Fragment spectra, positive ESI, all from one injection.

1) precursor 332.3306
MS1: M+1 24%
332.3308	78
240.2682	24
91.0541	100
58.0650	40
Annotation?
[M]+ of C23H42N: Benzyl-dimethyl-tetradecylammonium, CCCCCCCCCCCCCC[N+](C)(C)Cc1ccccc1, or an isomer much like it. Retention 1092 s. Collision energy 50.
Structure candidates for C23H42N [M]+, most likely first: 0.97 Benzyl-dimethyl-tetradecylammonium, CCCCCCCCCCCCCC[N+](C)(C)Cc1ccccc1; 0.03 other
Peaks: m/z 58.0650 C3H8N+; m/z 91.0541 C7H7+; m/z 240.2682 C16H34N+ loss of C7H8; m/z 332.3308 precursor

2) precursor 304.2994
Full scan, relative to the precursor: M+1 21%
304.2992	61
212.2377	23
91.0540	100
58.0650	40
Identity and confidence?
[M]+ of C21H38N: Benzododecinium, CCCCCCCCCCCC[N+](C)(C)Cc1ccccc1, or an isomer much like it. Class: Benzene and substituted derivatives. Retention 1083 s. Collision energy 50.
Structure candidates for C21H38N [M]+, most likely first: 0.97 Benzododecinium, CCCCCCCCCCCC[N+](C)(C)Cc1ccccc1; 0.03 other
Peaks: m/z 58.0650 C3H8N+; m/z 91.0540 C7H7+; m/z 212.2377 C14H30N+ loss of C7H8; m/z 304.2992 precursor

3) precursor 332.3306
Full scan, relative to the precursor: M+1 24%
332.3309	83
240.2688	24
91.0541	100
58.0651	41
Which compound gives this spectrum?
Composition C23H42N+; not identified further. Retention 1088 s. Collision energy 50.
Peaks: m/z 58.0651 C3H8N+; m/z 91.0541 C7H7+; m/z 240.2688 C16H34N+ loss of C7H8; m/z 332.3309 precursor

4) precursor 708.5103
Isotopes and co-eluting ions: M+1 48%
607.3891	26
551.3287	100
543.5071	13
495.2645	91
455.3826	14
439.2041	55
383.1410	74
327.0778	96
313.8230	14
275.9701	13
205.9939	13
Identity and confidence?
No annotation. Retention 1080 s. Collision energy 50.

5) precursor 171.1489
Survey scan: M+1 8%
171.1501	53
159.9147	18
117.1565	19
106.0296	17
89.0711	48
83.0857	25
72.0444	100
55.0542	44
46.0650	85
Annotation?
3-Cyclohexyl-1,1-dimethylurea, CN(C)C(=O)NC1CCCCC1; C9H18N2O, [M+H]+. No standard was run. Class: Organic carbonic acids and derivatives. Retention 1093 s. Collision energy 50.
Structure candidates for C9H18N2O [M+H]+, most likely first: 0.91 3-Cyclohexyl-1,1-dimethylurea, CN(C)C(=O)NC1CCCCC1; 0.09 other
Peaks: m/z 46.0650 C2H8N+; m/z 55.0542 C4H7+; m/z 72.0444 C3H6NO+ loss of C6H13N; m/z 83.0857 C6H11+ loss of C3H8N2O; m/z 89.0711 C3H9N2O+ loss of C6H10; m/z 171.1501 precursor

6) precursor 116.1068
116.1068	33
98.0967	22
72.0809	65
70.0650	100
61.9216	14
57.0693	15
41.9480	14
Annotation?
Composition C6H14NO+; not identified further. Retention 1083 s. Collision energy 50.
Peaks: m/z 57.0693 C4H9+ loss of C2H5NO; m/z 70.0650 C4H8N+ loss of C2H6O; m/z 72.0809 C4H10N+ loss of C2H4O; m/z 98.0967 C6H12N+ loss of H2O; m/z 116.1068 precursor

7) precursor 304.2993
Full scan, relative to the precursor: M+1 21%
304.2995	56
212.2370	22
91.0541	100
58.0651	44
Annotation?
Composition C21H38N+; not identified further. Class: Benzene and substituted derivatives. Retention 1088 s. Collision energy 50.
Peaks: m/z 58.0651 C3H8N+; m/z 91.0541 C7H7+; m/z 212.2370 C14H30N+ loss of C7H8; m/z 304.2995 precursor

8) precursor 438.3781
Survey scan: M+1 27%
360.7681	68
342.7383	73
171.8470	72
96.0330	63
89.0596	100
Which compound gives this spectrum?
Not annotated. Retention 1094 s. Collision energy 50.

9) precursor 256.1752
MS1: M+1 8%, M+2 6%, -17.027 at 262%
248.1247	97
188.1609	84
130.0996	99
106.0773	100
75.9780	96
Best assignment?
Composition C10H26NO6+; not identified further. This ion alone may not settle the call. Retention 1086 s. Collision energy 50.
Peaks: m/z 106.0773 C8H10+•

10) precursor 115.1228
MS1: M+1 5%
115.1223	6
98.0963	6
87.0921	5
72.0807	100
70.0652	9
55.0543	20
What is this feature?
C6H15N2+; most likely C6H14N2 as [M+H]+. No structure assigned. Retention 1082 s. Collision energy 50.
Structure candidates for C6H14N2 [M+H]+, most likely first: 0.05 2,4,5-trimethylimidazolidine, CC1NC(C)C(C)N1; 0.04 2-methyl-1,3-diazepane, CC1NCCCCN1; 0.04 N'-ethenylbutane-1,4-diamine, C=CNCCCCN; 0.03 2-(aziridin-1-yl)-2-methylpropan-1-amine, CC(C)(CN)N1CC1; 0.84 other
Peaks: m/z 55.0543 C4H7+ loss of C2H8N2; m/z 70.0652 C4H8N+ loss of C2H7N; m/z 72.0807 C4H10N+ loss of C2H5N; m/z 87.0921 C4H11N2+ loss of C2H4; m/z 98.0963 C6H12N+ loss of NH3; m/z 115.1223 precursor

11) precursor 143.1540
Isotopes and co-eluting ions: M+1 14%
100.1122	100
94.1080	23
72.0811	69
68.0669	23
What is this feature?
Composition C8H19N2+; not identified further. Retention 1094 s. Collision energy 50.
Peaks: m/z 72.0811 C4H10N+ loss of C4H9N; m/z 100.1122 C6H14N+ loss of C2H5N

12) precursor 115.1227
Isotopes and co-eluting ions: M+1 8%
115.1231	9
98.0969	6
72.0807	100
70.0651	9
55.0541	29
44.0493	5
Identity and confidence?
C6H15N2+; most likely C6H14N2 as [M+H]+. No structure assigned. Retention 1087 s. Collision energy 50.
Structure candidates for C6H14N2 [M+H]+, most likely first: 0.05 2,4,5-trimethylimidazolidine, CC1NC(C)C(C)N1; 0.04 2-methyl-1,3-diazepane, CC1NCCCCN1; 0.04 N'-ethenylbutane-1,4-diamine, C=CNCCCCN; 0.03 2-(aziridin-1-yl)-2-methylpropan-1-amine, CC(C)(CN)N1CC1; 0.84 other
Peaks: m/z 44.0493 C2H6N+ loss of C4H9N; m/z 55.0541 C4H7+ loss of C2H8N2; m/z 70.0651 C4H8N+ loss of C2H7N; m/z 72.0807 C4H10N+ loss of C2H5N; m/z 98.0969 C6H12N+ loss of NH3; m/z 115.1231 precursor

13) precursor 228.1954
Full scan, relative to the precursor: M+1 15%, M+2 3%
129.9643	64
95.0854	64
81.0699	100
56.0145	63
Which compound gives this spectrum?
Composition C13H26NO2+; not identified further. Retention 1090 s. Collision energy 50.
Peaks: m/z 81.0699 C6H9+; m/z 95.0854 C7H11+

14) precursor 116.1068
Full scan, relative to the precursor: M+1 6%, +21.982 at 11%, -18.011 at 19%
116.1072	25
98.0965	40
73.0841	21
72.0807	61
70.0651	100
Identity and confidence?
Composition C6H14NO+; not identified further. Retention 1094 s. Collision energy 50.
Peaks: m/z 70.0651 C4H8N+ loss of C2H6O; m/z 72.0807 C4H10N+ loss of C2H4O; m/z 98.0965 C6H12N+ loss of H2O; m/z 116.1072 precursor

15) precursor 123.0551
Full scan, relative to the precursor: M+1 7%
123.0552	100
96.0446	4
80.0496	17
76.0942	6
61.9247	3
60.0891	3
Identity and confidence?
C6H7N2O+; most likely C6H6N2O as [M+H]+. No structure assigned. Retention 1087 s. Collision energy 50.
Structure candidates for C6H6N2O [M+H]+, most likely first: 0.30 Nicotinamide, NC(=O)c1cccnc1; 0.30 Isonicotinamide, NC(=O)c1ccncc1; 0.03 4H-pyrrolo[1,2-e][1,2,5]oxadiazine, C1=NOc2cccn2C1; 0.37 other
Peaks: m/z 80.0496 C5H6N+ loss of HNCO; m/z 96.0446 C5H6NO+ loss of HCN; m/z 123.0552 precursor

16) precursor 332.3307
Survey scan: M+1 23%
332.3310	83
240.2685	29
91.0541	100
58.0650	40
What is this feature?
Composition C23H42N+; not identified further. Class: Benzene and substituted derivatives. Retention 1083 s. Collision energy 50.
Peaks: m/z 58.0650 C3H8N+; m/z 91.0541 C7H7+; m/z 240.2685 C16H34N+ loss of C7H8; m/z 332.3310 precursor

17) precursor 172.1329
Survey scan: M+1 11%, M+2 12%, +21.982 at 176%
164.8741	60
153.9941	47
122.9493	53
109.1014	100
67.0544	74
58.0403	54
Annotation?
Composition C9H18NO2+; not identified further. Retention 1081 s. Collision energy 50.
Peaks: m/z 67.0544 C5H7+; m/z 109.1014 C8H13+ loss of CH5NO2

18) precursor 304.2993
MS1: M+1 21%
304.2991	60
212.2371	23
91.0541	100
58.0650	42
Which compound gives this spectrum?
Composition C21H38N+; not identified further. Retention 1092 s. Collision energy 50.
Peaks: m/z 58.0650 C3H8N+; m/z 91.0541 C7H7+; m/z 212.2371 C14H30N+ loss of C7H8; m/z 304.2991 precursor

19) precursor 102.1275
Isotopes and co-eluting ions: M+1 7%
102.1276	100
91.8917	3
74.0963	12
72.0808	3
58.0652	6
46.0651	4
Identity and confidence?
Composition C6H16N+; not identified further. Retention 1092 s. Collision energy 50.
Peaks: m/z 46.0651 C2H8N+ loss of C4H8; m/z 58.0652 C3H8N+ loss of C3H8; m/z 72.0808 C4H10N+ loss of C2H6; m/z 74.0963 C4H12N+ loss of C2H4; m/z 102.1276 precursor

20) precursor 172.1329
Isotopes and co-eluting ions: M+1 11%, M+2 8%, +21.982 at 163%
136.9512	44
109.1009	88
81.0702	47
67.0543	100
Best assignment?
Composition C9H18NO2+; not identified further. Retention 1091 s. Collision energy 50.
Peaks: m/z 67.0543 C5H7+; m/z 81.0702 C6H9+ loss of C3H9NO2; m/z 109.1009 C8H13+ loss of CH5NO2

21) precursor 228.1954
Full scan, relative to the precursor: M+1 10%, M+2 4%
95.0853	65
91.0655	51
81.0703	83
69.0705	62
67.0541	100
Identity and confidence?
Composition C13H26NO2+; not identified further. Retention 1080 s. Collision energy 50.
Peaks: m/z 67.0541 C5H7+; m/z 69.0705 C5H9+; m/z 81.0703 C6H9+; m/z 95.0853 C7H11+

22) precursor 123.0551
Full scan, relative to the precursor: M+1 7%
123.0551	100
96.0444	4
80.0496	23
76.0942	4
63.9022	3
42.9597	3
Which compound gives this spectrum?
C6H7N2O+; most likely C6H6N2O as [M+H]+. No structure assigned. Retention 1082 s. Collision energy 50.
Structure candidates for C6H6N2O [M+H]+, most likely first: 0.30 Nicotinamide, NC(=O)c1cccnc1; 0.30 Isonicotinamide, NC(=O)c1ccncc1; 0.40 other
Peaks: m/z 80.0496 C5H6N+ loss of HNCO; m/z 96.0444 C5H6NO+ loss of HCN; m/z 123.0551 precursor

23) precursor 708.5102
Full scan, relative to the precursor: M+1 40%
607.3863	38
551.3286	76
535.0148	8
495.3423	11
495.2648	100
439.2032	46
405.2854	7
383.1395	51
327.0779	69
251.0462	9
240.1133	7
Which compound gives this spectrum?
No annotation. Retention 1094 s. Collision energy 50.

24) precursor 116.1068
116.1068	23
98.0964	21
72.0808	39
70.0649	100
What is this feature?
Composition C6H14NO+; not identified further. Retention 1088 s. Collision energy 50.
Peaks: m/z 70.0649 C4H8N+ loss of C2H6O; m/z 72.0808 C4H10N+ loss of C2H4O; m/z 98.0964 C6H12N+ loss of H2O; m/z 116.1068 precursor

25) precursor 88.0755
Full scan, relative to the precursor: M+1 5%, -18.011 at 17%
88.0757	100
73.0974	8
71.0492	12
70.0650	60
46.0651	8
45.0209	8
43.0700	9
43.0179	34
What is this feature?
C4H10NO+; most likely C4H9NO as [M+H]+. No structure assigned. Retention 1089 s. Collision energy 50.
Structure candidates for C4H9NO [M+H]+, most likely first: 0.23 3-aminobutan-2-one, CC(=O)C(C)N; 0.03 4-iminobutan-2-ol, CC(O)CC=N; 0.74 other
Peaks: m/z 43.0179 C2H3O+ loss of C2H7N; m/z 46.0651 C2H8N+ loss of C2H2O; m/z 70.0650 C4H8N+ loss of H2O; m/z 71.0492 C4H7O+ loss of NH3; m/z 88.0757 precursor

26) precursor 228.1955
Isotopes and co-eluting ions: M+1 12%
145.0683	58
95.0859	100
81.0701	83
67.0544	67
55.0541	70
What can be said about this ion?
Composition C13H26NO2+; not identified further. Retention 1085 s. Collision energy 50.
Peaks: m/z 55.0541 C4H7+; m/z 67.0544 C5H7+; m/z 81.0701 C6H9+; m/z 95.0859 C7H11+

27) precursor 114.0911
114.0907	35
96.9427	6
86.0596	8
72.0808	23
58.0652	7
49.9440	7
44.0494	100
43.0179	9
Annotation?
Composition C6H12NO+; not identified further. Retention 1083 s. Collision energy 50.
Peaks: m/z 43.0179 C2H3O+ loss of C4H9N; m/z 44.0494 C2H6N+ loss of C4H6O; m/z 58.0652 C3H8N+ loss of C3H4O; m/z 72.0808 C4H10N+ loss of C2H2O; m/z 86.0596 C4H8NO+ loss of C2H4; m/z 114.0907 precursor

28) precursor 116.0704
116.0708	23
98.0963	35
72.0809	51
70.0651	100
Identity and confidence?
C5H10NO2+; most likely C5H9NO2 as [M+H]+. No structure assigned. Retention 1083 s. Collision energy 50.
Structure candidates for C5H9NO2 [M+H]+, most likely first: 0.35 Proline, O=C(O)C1CCCN1; 0.03 Allylglycine, C=CCC(N)C(=O)O; 0.62 other
Peaks: m/z 70.0651 C4H8N+ loss of CH2O2; m/z 72.0809 C4H10N+ loss of CO2; m/z 116.0708 precursor

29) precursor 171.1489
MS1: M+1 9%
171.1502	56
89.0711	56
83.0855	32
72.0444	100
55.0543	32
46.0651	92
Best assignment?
3-Cyclohexyl-1,1-dimethylurea, CN(C)C(=O)NC1CCCCC1; C9H18N2O, [M+H]+. No standard was run. Retention 1084 s. Collision energy 50.
Structure candidates for C9H18N2O [M+H]+, most likely first: 0.92 3-Cyclohexyl-1,1-dimethylurea, CN(C)C(=O)NC1CCCCC1; 0.08 other
Peaks: m/z 46.0651 C2H8N+; m/z 55.0543 C4H7+; m/z 72.0444 C3H6NO+ loss of C6H13N; m/z 83.0855 C6H11+ loss of C3H8N2O; m/z 89.0711 C3H9N2O+ loss of C6H10; m/z 171.1502 precursor

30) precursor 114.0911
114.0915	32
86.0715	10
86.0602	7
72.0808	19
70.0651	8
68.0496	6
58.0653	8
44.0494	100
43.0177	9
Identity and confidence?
Composition C6H12NO+; not identified further. Retention 1088 s. Collision energy 50.
Peaks: m/z 43.0177 C2H3O+ loss of C4H9N; m/z 44.0494 C2H6N+ loss of C4H6O; m/z 58.0653 C3H8N+ loss of C3H4O; m/z 68.0496 C4H6N+ loss of C2H6O; m/z 70.0651 C4H8N+ loss of C2H4O; m/z 72.0808 C4H10N+ loss of C2H2O; m/z 86.0602 C4H8NO+ loss of C2H4; m/z 114.0915 precursor

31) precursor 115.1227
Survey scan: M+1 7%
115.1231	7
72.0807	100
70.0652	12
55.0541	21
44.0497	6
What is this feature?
C6H15N2+; most likely C6H14N2 as [M+H]+. No structure assigned. Retention 1092 s. Collision energy 50.
Structure candidates for C6H14N2 [M+H]+, most likely first: 0.05 2,4,5-trimethylimidazolidine, CC1NC(C)C(C)N1; 0.04 2-methyl-1,3-diazepane, CC1NCCCCN1; 0.04 N'-ethenylbutane-1,4-diamine, C=CNCCCCN; 0.03 2-(aziridin-1-yl)-2-methylpropan-1-amine, CC(C)(CN)N1CC1; 0.84 other
Peaks: m/z 44.0497 C2H6N+ loss of C4H9N; m/z 55.0541 C4H7+ loss of C2H8N2; m/z 70.0652 C4H8N+ loss of C2H7N; m/z 72.0807 C4H10N+ loss of C2H5N; m/z 115.1231 precursor

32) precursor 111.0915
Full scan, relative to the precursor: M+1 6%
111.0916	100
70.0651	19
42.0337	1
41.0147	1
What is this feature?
Composition C6H11N2+; not identified further. Retention 1084 s. Collision energy 50.
Peaks: m/z 42.0337 C2H4N+ loss of C4H7N; m/z 70.0651 C4H8N+ loss of C2H3N; m/z 111.0916 precursor

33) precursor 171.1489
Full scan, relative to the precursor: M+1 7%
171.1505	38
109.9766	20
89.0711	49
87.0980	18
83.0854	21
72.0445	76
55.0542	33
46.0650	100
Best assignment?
3-Cyclohexyl-1,1-dimethylurea, CN(C)C(=O)NC1CCCCC1; C9H18N2O, [M+H]+. No standard was run. Class: Organic carbonic acids and derivatives. Retention 1089 s. Collision energy 50.
Structure candidates for C9H18N2O [M+H]+, most likely first: 0.92 3-Cyclohexyl-1,1-dimethylurea, CN(C)C(=O)NC1CCCCC1; 0.08 other
Peaks: m/z 46.0650 C2H8N+; m/z 55.0542 C4H7+; m/z 72.0445 C3H6NO+ loss of C6H13N; m/z 83.0854 C6H11+ loss of C3H8N2O; m/z 89.0711 C3H9N2O+ loss of C6H10; m/z 171.1505 precursor

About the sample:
Species: Homo sapiens (uninfected)
Instrument: Thermo Orbitrap Exploris 240
Time: 12 h
Material: red blood cells
Health: uninfected
Dose: 41 µM
Sample: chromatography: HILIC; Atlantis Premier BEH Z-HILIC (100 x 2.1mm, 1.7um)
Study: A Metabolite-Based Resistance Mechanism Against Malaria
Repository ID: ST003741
